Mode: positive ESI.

{"id": "S1", "precursorMz": 630.6154, "chargeState": "1+", "peaks": [[250.2520, 12, "C17H32N+"], [262.2521, 100, "C18H32N+"], [280.2625, 19, "C18H34NO+"], [612.6057, 5, "C42H78NO+ (loss of H2O)"]]}
Call: The ion is C42H80NO2+. Class: Fatty Acyls. RT = 3775 s

{"id": "S2", "precursorMz": 650.6412, "chargeState": "1+", "peaks": [[266.2835, 19, "C18H36N+"], [284.2940, 37, "C18H38NO+"], [302.3046, 7, "C18H40NO2+"], [614.6211, 7, "C42H80NO+ (loss of 2 H2O)"], [632.6320, 100, "C42H82NO2+ (loss of H2O)"]]}
Call: Ion C42H84NO3+, likely [M+H]+ of C42H83NO3; structure open. Class: Sphingolipids. RT = 3778 s

{"id": "S3", "precursorMz": 656.5793, "chargeState": "1+", "peaks": [[95.0853, 7, "C7H11+"], [109.1009, 5, "C8H13+"], [239.2359, 10, "C16H31O+"], [383.3143, 100, "C23H43O4+"], [551.5006, 32, "C35H67O4+"]]}
Call: Ion C39H78NO6+, likely [M+NH4]+ of C39H74O6; structure open. Class: Glycerolipids. RT = 3784 s

{"id": "S4", "precursorMz": 668.6523, "chargeState": "1+", "peaks": [[252.2678, 5, "C17H34N+"], [264.2678, 43, "C18H34N+"], [265.2517, 15, "C18H33O+"], [282.2784, 65, "C18H36NO+"], [300.2889, 67, "C18H38NO2+"], [311.2937, 22, "C20H39O2+"], [312.2968, 23], [313.2998, 7], [318.2994, 26, "C18H40NO3+"], [368.3879, 21, "C24H50NO+"], [632.6321, 21, "C42H82NO2+ (loss of 2 H2O)"], [650.6421, 100, "C42H84NO3+ (loss of H2O)"], [668.6517, 7, "C42H86NO4+ precursor"]]}
Call: Ion C42H86NO4+, likely [M+H]+ of C42H85NO4; structure open. Class: Sphingolipids. RT = 3797 s

{"id": "S5", "precursorMz": 708.6100, "chargeState": "1+", "peaks": [[95.0853, 32, "C7H11+"], [97.1010, 16, "C7H13+"], [99.0802, 24, "C6H11O+"], [109.1009, 22, "C8H13+"], [121.1007, 23, "C9H13+"], [123.1163, 17, "C9H15+"], [135.1163, 22, "C10H15+"], [184.0724, 23], [237.2201, 16, "C16H29O+"], [265.2517, 22, "C18H33O+"], [409.3299, 100, "C25H45O4+"], [411.3448, 25, "C25H47O4+"], [435.3458, 16, "C27H47O4+"], [437.3610, 77, "C27H49O4+"], [495.2637, 86], [551.3260, 83], [575.5008, 66, "C37H67O4+"], [607.3889, 35]]}
Call: Level 3: TG 40:2 | C43H78O6 | [M+NH4]+. RT = 3798 s

{"id": "S6", "precursorMz": 852.6435, "chargeState": "1+", "peaks": [[91.0540, 12, "C7H7+"], [93.0697, 7, "C7H9+"], [95.0853, 20, "C7H11+"], [97.1011, 7, "C7H13+"], [105.0696, 11, "C8H9+"], [109.1009, 11, "C8H13+"], [117.0697, 6, "C9H9+"], [119.0852, 14, "C9H11+"], [123.1163, 7, "C9H15+"], [133.1004, 10, "C10H13+"], [184.0724, 61, "C5H15NO4P+"], [185.0760, 7], [203.1784, 18, "C15H23+"], [269.2267, 6, "C20H29+"], [330.2769, 9, "C22H36NO+"], [425.3972, 100, "C27H53O3+"], [479.4064, 7, "C30H55O4+"], [711.6251, 88, "C47H83O4+"]]}
Call: The ion is C49H91NO8P+. Class: Glycerophospholipids. RT = 3805 s

{"id": "S7", "precursorMz": 722.6265, "chargeState": "1+", "peaks": [[95.0854, 10, "C7H11+"], [97.1009, 6, "C7H13+"], [109.1008, 6, "C8H13+"], [121.1008, 8, "C9H13+"], [135.1164, 8, "C10H15+"], [184.0724, 16, "C9H12O4+•"], [247.2412, 5, "C18H31+"], [265.2516, 15, "C18H33O+"], [409.3302, 6, "C25H45O4+"], [423.3457, 100, "C26H47O4+"], [425.3611, 9, "C26H49O4+"], [449.3612, 7, "C28H49O4+"], [575.5004, 4, "C37H67O4+"], [603.5320, 36, "C39H71O4+"]]}
Call: Ion C44H84NO6+, likely [M+NH4]+ of C44H80O6; structure open. Class: Glycerolipids. RT = 3863 s

{"id": "S8", "precursorMz": 684.6090, "chargeState": "1+", "peaks": [[95.0853, 13, "C7H11+"], [97.1009, 4, "C7H13+"], [99.0802, 12, "C6H11O+"], [109.1009, 10, "C8H13+"], [123.1163, 6, "C9H15+"], [239.2359, 14, "C16H31O+"], [411.3452, 100, "C25H47O4+"], [551.5009, 42, "C35H67O4+"]]}
Call: [M+NH4]+ of TG 38:0, C41H78O6 (rule-based lipid annotation). RT = 3889 s

{"id": "S9", "precursorMz": 710.6249, "chargeState": "1+", "peaks": [[93.0695, 16, "C7H9+"], [95.0853, 100, "C7H11+"], [97.1009, 40, "C7H13+"], [99.0802, 32, "C6H11O+"], [109.1009, 82, "C8H13+"], [111.1165, 17, "C8H15+"], [121.1008, 47, "C9H13+"], [123.1162, 31, "C9H15+"], [127.1113, 38, "C8H15O+"], [135.1163, 36, "C10H15+"], [137.1320, 17, "C10H17+"], [149.1317, 19, "C11H17+"], [265.2518, 20, "C18H33O+"], [411.3452, 64, "C25H47O4+"], [437.3611, 77, "C27H49O4+"], [439.3766, 16, "C27H51O4+"], [549.4859, 15, "C35H65O4+"], [577.5161, 29, "C37H69O4+"]]}
Call: [M+NH4]+ of TG 40:1, C43H80O6 (rule-based lipid annotation). RT = 3890 s

{"id": "S10", "precursorMz": 715.5813, "chargeState": "1+", "peaks": [[95.0855, 3, "C7H11+"], [97.1011, 1, "C7H13+"], [99.0803, 3, "C6H11O+"], [109.1010, 2, "C8H13+"], [121.1009, 1, "C9H13+"], [123.1168, 1, "C9H15+"], [135.1163, 1, "C10H15+"], [239.2363, 2, "C16H31O+"], [247.2415, 1, "C18H31+"], [265.2516, 3, "C18H33O+"], [411.3456, 14, "C25H47O4+"], [433.3276, 10, "C25H46NaO4+"], [437.3613, 21, "C27H49O4+"], [459.3432, 16, "C27H48NaO4+"], [577.5168, 21], [599.4987, 13, "C37H68NaO4+"], [715.5822, 100, "C43H80NaO6+ precursor"]]}
Call: Ion C43H80NaO6+, likely [M+Na]+ of C43H80O6; structure open. Class: Glycerolipids. RT = 3900 s

{"id": "S11", "precursorMz": 701.6890, "chargeState": "1+", "peaks": [[363.3728, 27, "C24H47N2+"], [364.3561, 100, "C24H46NO+"], [381.3830, 38, "C24H49N2O+"]]}
Call: The ion is C46H89N2O2+. RT = 3919 s

{"id": "S12", "precursorMz": 842.7195, "chargeState": "1+", "peaks": [[93.0697, 17, "C7H9+"], [95.0853, 49, "C7H11+"], [107.0852, 14, "C8H11+"], [109.1009, 34, "C8H13+"], [121.1008, 34, "C9H13+"], [123.1164, 19, "C9H15+"], [135.1164, 25, "C10H15+"], [147.1164, 12, "C11H15+"], [149.1319, 16, "C11H17+"], [184.0725, 61], [261.2204, 26, "C18H29O+"], [263.2359, 18, "C18H31O+"], [545.4545, 88, "C35H61O4+"], [547.4697, 100, "C35H63O4+"], [571.4703, 41, "C37H63O4+"], [573.4848, 12, "C37H65O4+"], [597.4848, 58, "C39H65O4+"], [599.5013, 15, "C39H67O4+"]]}
Call: [M+NH4]+ of TG 50:5, C53H92O6 (rule-based lipid annotation). RT = 4034 s

{"id": "S13", "precursorMz": 944.7642, "chargeState": "1+", "peaks": [[91.0540, 23, "C7H7+"], [93.0696, 29, "C7H9+"], [95.0853, 53, "C7H11+"], [105.0696, 22, "C8H9+"], [107.0852, 20, "C8H11+"], [109.1009, 34, "C8H13+"], [119.0852, 18, "C9H11+"], [121.1007, 25, "C9H13+"], [123.1165, 21, "C9H15+"], [131.0852, 18, "C10H11+"], [133.1007, 25, "C10H13+"], [135.1163, 22, "C10H15+"], [147.1162, 17, "C11H15+"], [161.1319, 15, "C12H17+"], [263.2361, 31, "C18H31O+"], [337.2723, 17, "C21H37O3+"], [599.5010, 100, "C39H67O4+"], [647.5000, 48, "C43H67O4+"]]}
Call: [M+NH4]+ of TG 58:10, C61H98O6 (rule-based lipid annotation). RT = 4059 s

{"id": "S14", "precursorMz": 968.7654, "chargeState": "1+", "peaks": [[91.0540, 100, "C7H7+"], [93.0696, 46, "C7H9+"], [95.0853, 57, "C7H11+"], [105.0695, 56, "C8H9+"], [107.0853, 22, "C8H11+"], [109.1009, 30, "C8H13+"], [117.0695, 51, "C9H9+"], [119.0852, 47, "C9H11+"], [121.1008, 21, "C9H13+"], [129.0694, 39, "C10H9+"], [131.0851, 72, "C10H11+"], [133.1006, 35, "C10H13+"], [143.0850, 24, "C11H11+"], [145.1006, 44, "C11H13+"], [157.1004, 20, "C12H13+"], [159.1163, 30, "C12H15+"], [169.1000, 19, "C13H13+"], [171.1160, 20, "C13H15+"]]}
Call: Ion C63H102NO6+, likely [M+NH4]+ of C63H98O6; structure open. Class: Glycerolipids. RT = 4072 s

{"id": "S15", "precursorMz": 844.7344, "chargeState": "1+", "peaks": [[93.0696, 6, "C7H9+"], [95.0853, 24, "C7H11+"], [97.1009, 8, "C7H13+"], [107.0852, 6, "C8H11+"], [109.1009, 16, "C8H13+"], [121.1007, 16, "C9H13+"], [123.1164, 12, "C9H15+"], [135.1163, 15, "C10H15+"], [137.1320, 7, "C10H17+"], [149.1320, 8, "C11H17+"], [219.2098, 6, "C16H27+"], [237.2202, 17, "C16H29O+"], [263.2358, 16, "C18H31O+"], [545.4542, 12, "C35H61O4+"], [547.4695, 93, "C35H63O4+"], [573.4850, 100, "C37H65O4+"], [599.5008, 20, "C39H67O4+"], [601.5161, 11, "C39H69O4+"]]}
Call: triacylglycerol; TG 50:4; C53H94O6; [M+NH4]+. RT = 4080 s

{"id": "S16", "precursorMz": 849.6900, "chargeState": "1+", "peaks": [[95.0853, 2, "C7H11+"], [109.1009, 1, "C8H13+"], [121.1010, 1, "C9H13+"], [123.1163, 1, "C9H15+"], [237.2204, 1, "C16H29O+"], [263.2362, 2, "C18H31O+"], [303.2283, 1, "C18H32NaO2+"], [545.4543, 1], [547.4695, 14], [567.4361, 2, "C35H60NaO4+"], [569.4520, 16], [573.4854, 10], [595.4675, 13], [599.5010, 5], [601.5154, 1], [621.4827, 7, "C39H66NaO4+"], [623.4974, 2, "C39H68NaO4+"], [849.6906, 100, "C53H94NaO6+ precursor"]]}
Call: Ion C53H94NaO6+, likely [M+Na]+ of C53H94O6; structure open. Class: Glycerolipids. RT = 4083 s

{"id": "S17", "precursorMz": 806.7190, "chargeState": "1+", "peaks": [[95.0853, 42, "C7H11+"], [97.1009, 18, "C7H13+"], [109.1009, 30, "C8H13+"], [121.1007, 20, "C9H13+"], [123.1164, 22, "C9H15+"], [135.1163, 21, "C10H15+"], [184.0724, 23], [237.2202, 16, "C16H29O+"], [507.4389, 70, "C32H59O4+"], [509.4541, 50, "C32H61O4+"], [521.4544, 46, "C33H61O4+"], [533.4539, 35, "C34H61O4+"], [535.4695, 100, "C34H63O4+"], [547.4693, 56, "C35H63O4+"], [561.4855, 61, "C36H65O4+"], [575.5007, 32, "C37H67O4+"], [589.5171, 17, "C38H69O4+"], [603.5316, 18, "C39H71O4+"]]}
Call: [M+NH4]+ of TG 47:2, C50H92O6 (rule-based lipid annotation). RT = 4096 s

{"id": "S18", "precursorMz": 832.7352, "chargeState": "1+", "peaks": [[95.0853, 34, "C7H11+"], [97.1010, 14, "C7H13+"], [109.1009, 25, "C8H13+"], [121.1008, 20, "C9H13+"], [123.1165, 17, "C9H15+"], [135.1164, 19, "C10H15+"], [137.1321, 10, "C10H17+"], [149.1320, 11, "C11H17+"], [237.2203, 15, "C16H29O+"], [263.2360, 14, "C18H31O+"], [533.4542, 34, "C34H61O4+"], [535.4700, 74, "C34H63O4+"], [547.4697, 53, "C35H63O4+"], [561.4859, 100, "C36H65O4+"], [573.4851, 33, "C37H65O4+"], [575.5013, 11, "C37H67O4+"], [587.5007, 19, "C38H67O4+"], [601.5159, 17, "C39H69O4+"]]}
Call: [M+NH4]+ of TG 49:3, C52H94O6 (rule-based lipid annotation). RT = 4101 s

{"id": "S19", "precursorMz": 858.7504, "chargeState": "1+", "peaks": [[93.0697, 7, "C7H9+"], [95.0853, 31, "C7H11+"], [97.1010, 12, "C7H13+"], [109.1009, 23, "C8H13+"], [121.1008, 20, "C9H13+"], [123.1165, 15, "C9H15+"], [135.1164, 18, "C10H15+"], [137.1320, 11, "C10H17+"], [149.1319, 11, "C11H17+"], [237.2202, 11, "C16H29O+"], [251.2357, 12, "C17H31O+"], [263.2361, 17, "C18H31O+"], [559.4700, 12, "C36H63O4+"], [561.4858, 100, "C36H65O4+"], [573.4852, 65, "C37H65O4+"], [587.5007, 68, "C38H67O4+"], [599.5012, 18, "C39H67O4+"], [601.5167, 8, "C39H69O4+"]]}
Call: [M+NH4]+ of TG 51:4, C54H96O6 (rule-based lipid annotation). RT = 4110 s

{"id": "S20", "precursorMz": 861.7600, "chargeState": "1+", "peaks": [[93.0697, 30, "C7H9+"], [95.0853, 78, "C7H11+"], [107.0854, 25, "C8H11+"], [109.1009, 48, "C8H13+"], [121.1008, 50, "C9H13+"], [123.1168, 42, "C9H15+"], [135.1164, 36, "C10H15+"], [149.1317, 26, "C11H17+"], [261.2202, 100, "C18H29O+"], [505.4418, 28], [523.4486, 53], [525.4657, 35], [561.4785, 23], [562.4913, 54], [563.4924, 98], [564.4962, 76, "C35H66NO4+"], [601.5037, 31, "C38H67NO4+•"], [602.5131, 41, "C38H68NO4+"]]}
Call: The ion is C53H101N2O6+. Another ion of the same compound would help confirm this. RT = 4123 s

{"id": "S21", "precursorMz": 820.7348, "chargeState": "1+", "peaks": [[95.0853, 18, "C7H11+"], [97.1010, 9, "C7H13+"], [109.1009, 14, "C8H13+"], [111.1165, 7, "C8H15+"], [121.1008, 13, "C9H13+"], [123.1165, 9, "C9H15+"], [135.1164, 12, "C10H15+"], [137.1321, 6, "C10H17+"], [149.1320, 6, "C11H17+"], [211.2048, 5, "C14H27O+"], [219.2098, 6, "C16H27+"], [237.2203, 17, "C16H29O+"], [265.2516, 11, "C18H33O+"], [521.4548, 57, "C33H61O4+"], [547.4699, 40, "C35H63O4+"], [549.4855, 100, "C35H65O4+"], [575.5010, 43, "C37H67O4+"], [603.5322, 7, "C39H71O4+"]]}
Call: Level 3: TG 48:2 | C51H94O6 | [M+NH4]+. RT = 4124 s

{"id": "S22", "precursorMz": 825.6900, "chargeState": "1+", "peaks": [[95.0854, 2, "C7H11+"], [109.1010, 1, "C8H13+"], [121.1010, 1, "C9H13+"], [123.1165, 1, "C9H15+"], [135.1164, 1, "C10H15+"], [237.2205, 2, "C16H29O+"], [521.4551, 7], [543.4369, 7], [547.4700, 7], [549.4855, 13], [550.4879, 1], [569.4528, 7, "C35H62NaO4+"], [571.4683, 13], [572.4715, 1], [575.5013, 7], [597.4832, 7, "C37H66NaO4+"], [625.5132, 1, "C39H70NaO4+"], [825.6916, 100, "C51H94NaO6+ precursor"]]}
Call: Ion C51H94NaO6+, likely [M+Na]+ of C51H94O6; structure open. Class: Glycerolipids. RT = 4126 s

{"id": "S23", "precursorMz": 834.7487, "chargeState": "1+", "peaks": [[95.0854, 47, "C7H11+"], [97.1010, 23, "C7H13+"], [109.1010, 33, "C8H13+"], [111.1166, 13, "C8H15+"], [121.1009, 22, "C9H13+"], [123.1165, 23, "C9H15+"], [135.1164, 22, "C10H15+"], [137.1321, 14, "C10H17+"], [237.2205, 17, "C16H29O+"], [265.2518, 20, "C18H33O+"], [535.4703, 100, "C34H63O4+"], [537.4861, 46, "C34H65O4+"], [547.4703, 22, "C35H63O4+"], [549.4857, 67, "C35H65O4+"], [561.4863, 84, "C36H65O4+"], [563.5019, 98, "C36H67O4+"], [575.5013, 83, "C37H67O4+"], [589.5175, 42, "C38H69O4+"]]}
Call: [M+NH4]+ of TG 49:2, C52H96O6 (rule-based lipid annotation). RT = 4153 s

{"id": "S24", "precursorMz": 950.8100, "chargeState": "1+", "peaks": [[91.0540, 35, "C7H7+"], [93.0696, 37, "C7H9+"], [95.0853, 100, "C7H11+"], [107.0851, 34, "C8H11+"], [109.1009, 54, "C8H13+"], [119.0852, 46, "C9H11+"], [121.1007, 69, "C9H13+"], [123.1165, 35, "C9H15+"], [133.1005, 36, "C10H13+"], [135.1163, 48, "C10H15+"], [265.2516, 37, "C18H33O+"], [315.2670, 33, "C22H35O+"], [339.2888, 32, "C21H39O3+"], [601.5143, 91, "C39H69O4+"], [604.5332, 44], [605.5391, 35], [651.5295, 82, "C43H71O4+"], [653.5451, 67, "C43H73O4+"]]}
Call: [M+NH4]+ of TG 58:7, C61H104O6 (rule-based lipid annotation). RT = 4175 s

{"id": "S25", "precursorMz": 796.7336, "chargeState": "1+", "peaks": [[95.0853, 12, "C7H11+"], [97.1009, 5, "C7H13+"], [109.1009, 10, "C8H13+"], [123.1164, 6, "C9H15+"], [211.2047, 8, "C14H27O+"], [239.2360, 10, "C16H31O+"], [523.4697, 100, "C33H63O4+"], [551.5009, 49, "C35H67O4+"]]}
Call: [M+NH4]+ of TG 46:0, C49H94O6 (rule-based lipid annotation). RT = 4178 s

{"id": "S26", "precursorMz": 822.7499, "chargeState": "1+", "peaks": [[95.0853, 18, "C7H11+"], [97.1010, 8, "C7H13+"], [109.1009, 14, "C8H13+"], [111.1165, 5, "C8H15+"], [121.1008, 6, "C9H13+"], [123.1165, 9, "C9H15+"], [135.1164, 6, "C10H15+"], [137.1320, 5, "C10H17+"], [211.2049, 6, "C14H27O+"], [239.2361, 10, "C16H31O+"], [265.2517, 10, "C18H33O+"], [523.4699, 49, "C33H63O4+"], [549.4856, 100, "C35H65O4+"], [551.5012, 23, "C35H67O4+"], [577.5166, 54, "C37H69O4+"]]}
Call: Level 3: TG 48:1 | C51H96O6 | [M+NH4]+. RT = 4181 s

{"id": "S27", "precursorMz": 836.7649, "chargeState": "1+", "peaks": [[95.0853, 27, "C7H11+"], [97.1009, 11, "C7H13+"], [109.1009, 20, "C8H13+"], [111.1165, 8, "C8H15+"], [121.1008, 8, "C9H13+"], [123.1164, 13, "C9H15+"], [135.1164, 9, "C10H15+"], [137.1320, 7, "C10H17+"], [225.2204, 6, "C15H29O+"], [239.2360, 12, "C16H31O+"], [265.2516, 13, "C18H33O+"], [537.4855, 66, "C34H65O4+"], [549.4854, 21, "C35H65O4+"], [551.5009, 15, "C35H67O4+"], [563.5015, 100, "C36H67O4+"], [565.5157, 10, "C36H69O4+"], [577.5163, 60, "C37H69O4+"], [591.5323, 14, "C38H71O4+"]]}
Call: Level 3: TG 49:1 | C52H98O6 | [M+NH4]+. RT = 4207 s

{"id": "S28", "precursorMz": 888.7973, "chargeState": "1+", "peaks": [[95.0853, 23, "C7H11+"], [97.1009, 11, "C7H13+"], [109.1009, 16, "C8H13+"], [111.1165, 6, "C8H15+"], [121.1007, 13, "C9H13+"], [123.1163, 9, "C9H15+"], [135.1163, 12, "C10H15+"], [149.1318, 7, "C11H17+"], [247.2410, 6, "C18H31+"], [251.2358, 6, "C17H31O+"], [263.2359, 5, "C18H31O+"], [265.2516, 18, "C18H33O+"], [575.5010, 8, "C37H67O4+"], [589.5170, 100, "C38H69O4+"], [591.5326, 37, "C38H71O4+"], [601.5163, 31, "C39H69O4+"], [603.5313, 31, "C39H71O4+"], [617.5470, 7, "C40H73O4+"]]}
Call: Lipid: TG 53:3 (C56H102O6, [M+NH4]+). Only the total of carbons and double bonds is known. RT = 4210 s

{"id": "S29", "precursorMz": 603.5306, "chargeState": "1+", "peaks": [[93.0697, 22, "C7H9+"], [95.0853, 100, "C7H11+"], [97.1010, 51, "C7H13+"], [107.0852, 21, "C8H11+"], [109.1009, 69, "C8H13+"], [111.1165, 24, "C8H15+"], [121.1008, 63, "C9H13+"], [123.1164, 31, "C9H15+"], [135.1163, 62, "C10H15+"], [137.1320, 15, "C10H17+"], [149.1319, 31, "C11H17+"], [151.1475, 11, "C11H19+"], [163.1475, 13, "C12H19+"], [165.1631, 10, "C12H21+"], [247.2411, 21, "C18H31+"], [263.2360, 9, "C18H31O+"], [265.2516, 39, "C18H33O+"], [603.5320, 90, "C39H71O4+ precursor"]]}
Call: Ion C39H71O4+, likely [M+H-H2O]+ of C39H72O5; structure open. Class: Glycerolipids. RT = 4251 s

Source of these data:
Source: Mus musculus
Mass spectrometer: LTQ Orbitrap Velos
Preparation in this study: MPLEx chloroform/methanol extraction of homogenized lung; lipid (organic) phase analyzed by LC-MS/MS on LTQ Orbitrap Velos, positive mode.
Time: 2 days
Method: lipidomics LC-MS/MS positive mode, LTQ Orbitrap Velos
Material: lung
Study: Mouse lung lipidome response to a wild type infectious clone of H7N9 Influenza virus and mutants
